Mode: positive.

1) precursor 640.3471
(81.071, 58)
(95.085, 78) (C7H11+)
(106.067, 64)
(122.061, 233) (C7H8NO+)
(124.076, 52) (C7H10NO+)
(140.072, 65) (C7H10NO2+)
(152.071, 276) (C8H10NO2+)
(170.082, 158) (C8H12NO3+)
(188.092, 368) (C8H14NO4+)
(220.039, 157)
(337.274, 1000) (C21H37O3+)
(338.277, 198)
(339.283, 56)
(516.308, 51) (C26H47NO7P+)
(538.295, 248) (C28H45NO7P+)
(539.299, 57)
(556.305, 490) (C28H47NO8P+ (CH8O4 lost))
(557.306, 156)
(586.314, 130) (C29H49NO9P+ (3 H2O lost))
(587.319, 63)
(604.324, 128) (C29H51NO10P+ (2 H2O lost))
(622.334, 68) (C29H53NO11P+ (H2O lost))
What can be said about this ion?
C29H55NO12P+; most likely C29H54NO12P as [M+H]+. No structure assigned. Class: Glycerophospholipids. Estimated probability 0.96. It comes off at 6.1 min.
Ranked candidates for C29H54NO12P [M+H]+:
- CCCCCC=CCC=CCCCCCCCC(=O)OCC(O)COP(=O)(O)OCCNCC1(O)OCC(O)C(O)C1O 44%
- CCCCCC=CCC=CCCCCCCCC(=O)OC(CO)COP(=O)(O)OCCNCC1(O)OCC(O)C(O)C1O 27%
- Hexosyl LPE 18:2, CCCCCC=CCC=CCCCCCCCC(=O)OC(CO)COP(=O)(O)OCCNC1OC(CO)C(O)C(O)C1O 6%
- not listed 23%

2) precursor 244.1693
(159.068, 517) (C10H9NO+•)
(160.072, 55)
(172.076, 149) (C11H10NO+ (*CCc1cc(=O)c2ccccc2[nH]1))
(173.082, 36)
(244.169, 1000) (precursor)
Which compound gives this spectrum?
HHQ, CCCCCCCc1cc(=O)c2ccccc2[nH]1; C16H21NO, [M+H]+. No standard was run. Class: Quinolines and derivatives. Estimated probability 1.00. It comes off at 5.4 min.
Ranked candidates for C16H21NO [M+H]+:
- HHQ, CCCCCCCc1cc(=O)c2ccccc2[nH]1 100%
- not listed 0%

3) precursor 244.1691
(159.068, 501) (C10H9NO+•)
(160.074, 53)
(172.076, 128) (C11H10NO+ (*CCc1cc(=O)c2ccccc2[nH]1))
(173.082, 45)
(244.169, 1000) (precursor)
Best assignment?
HHQ, CCCCCCCc1cc(=O)c2ccccc2[nH]1; C16H21NO, [M+H]+. No standard was run. Estimated probability 1.00. It comes off at 5.3 min.
Ranked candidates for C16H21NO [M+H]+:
- HHQ, CCCCCCCc1cc(=O)c2ccccc2[nH]1 100%
- not listed 0%

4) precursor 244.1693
(159.068, 473) (C10H9NO+•)
(160.072, 55)
(172.075, 131) (C11H10NO+ (*CCc1cc(=O)c2ccccc2[nH]1))
(173.082, 39)
(244.169, 1000) (precursor)
Best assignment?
HHQ, CCCCCCCc1cc(=O)c2ccccc2[nH]1; C16H21NO, [M+H]+. No standard was run. Estimated probability 1.00. It comes off at 5.4 min.
Ranked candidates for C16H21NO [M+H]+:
- HHQ, CCCCCCCc1cc(=O)c2ccccc2[nH]1 100%
- not listed 0%

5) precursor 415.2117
(87.045, 33)
(110.072, 58)
(111.045, 32)
(119.086, 1000) (C9H11+)
(120.089, 54)
(121.075, 32)
(124.999, 53)
(129.056, 34)
(131.084, 40)
(134.061, 32)
(135.080, 245) (C9H11O+)
(153.087, 31)
(172.170, 31)
(184.074, 162) (C9H12O4+•)
(240.105, 31)
(254.860, 48)
(257.965, 34)
(313.204, 41)
(334.917, 31)
What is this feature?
Composition C24H31O6+; not identified further. Estimated probability 0.98. It comes off at 5.8 min.

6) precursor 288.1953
(144.045, 60) (C9H6NO+)
(158.060, 33) (C10H8NO+)
(159.068, 421) (C10H9NO+•)
(160.072, 52)
(162.056, 106) (C9H8NO2+)
(172.075, 120) (C11H10NO+)
(173.081, 14)
(175.062, 35)
(186.091, 76) (C12H12NO+)
(187.094, 21)
(200.108, 24) (C13H14NO+ (C5H12O lost))
(214.124, 22)
(242.158, 15)
(270.189, 36)
(288.195, 1000) (precursor)
Identity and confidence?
Composition C18H26NO2+; not identified further. Estimated probability 1.00. It comes off at 6.2 min.

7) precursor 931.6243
(319.243, 30)
(337.252, 197) (C24H33O+)
(338.259, 50)
(412.285, 1000) (C26H38NO3+)
(413.288, 262)
(414.293, 47)
(430.295, 722) (C26H40NO4+)
(431.298, 222)
(432.304, 41)
(448.305, 293) (C26H42NO5+)
(449.312, 105) (C23H45O8+)
(466.316, 427) (C26H44NO6+)
(467.318, 103)
(468.324, 42)
What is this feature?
Composition C52H87N2O12+; not identified further. Estimated probability 1.00. It comes off at 4.7 min.
Ranked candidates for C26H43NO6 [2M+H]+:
- glycocholic acid, CC(CCC(=O)NCC(=O)O)C1CCC2C3C(O)CC4CC(O)CCC4(C)C3CC(O)C12C 30%
- not listed 70%

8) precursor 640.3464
(121.101, 44) (C9H13+)
(122.062, 59)
(140.068, 69)
(152.072, 148)
(155.028, 46)
(170.080, 79)
(184.077, 85) (C12H10NO+)
(188.091, 184) (C8H14NO4+)
(206.103, 69) (C8H16NO5+)
(220.039, 55)
(224.111, 49)
(294.076, 54) (C17H12NO4+)
(337.274, 1000) (C21H37O3+)
(338.278, 155)
(538.299, 74)
(539.296, 64) (C25H48O10P+)
(556.307, 410)
(557.312, 86)
(586.311, 80)
(587.320, 64) (C26H52O12P+ (C3H3N lost))
(638.336, 46)
(640.348, 48) (precursor)
Annotation?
C29H55NO12P+; most likely C29H54NO12P as [M+H]+. No structure assigned. Estimated probability 0.94. It comes off at 6.2 min.
Ranked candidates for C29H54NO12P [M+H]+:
- CCCCCC=CCC=CCCCCCCCC(=O)OCC(O)COP(=O)(O)OCCNCC1(O)OCC(O)C(O)C1O 44%
- CCCCCC=CCC=CCCCCCCCC(=O)OC(CO)COP(=O)(O)OCCNCC1(O)OCC(O)C(O)C1O 27%
- Hexosyl LPE 18:2, CCCCCC=CCC=CCCCCCCCC(=O)OC(CO)COP(=O)(O)OCCNC1OC(CO)C(O)C(O)C1O 6%
- not listed 23%

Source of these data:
Acquired on: impact
Study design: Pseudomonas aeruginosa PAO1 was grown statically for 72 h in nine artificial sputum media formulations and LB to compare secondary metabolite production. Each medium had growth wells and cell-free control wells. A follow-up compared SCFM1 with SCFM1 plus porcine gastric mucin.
This injection: medium: Romling artificial sputum medium; run type: medium control; time: 72 h; setting: static 24-well plate, 37 C
Project: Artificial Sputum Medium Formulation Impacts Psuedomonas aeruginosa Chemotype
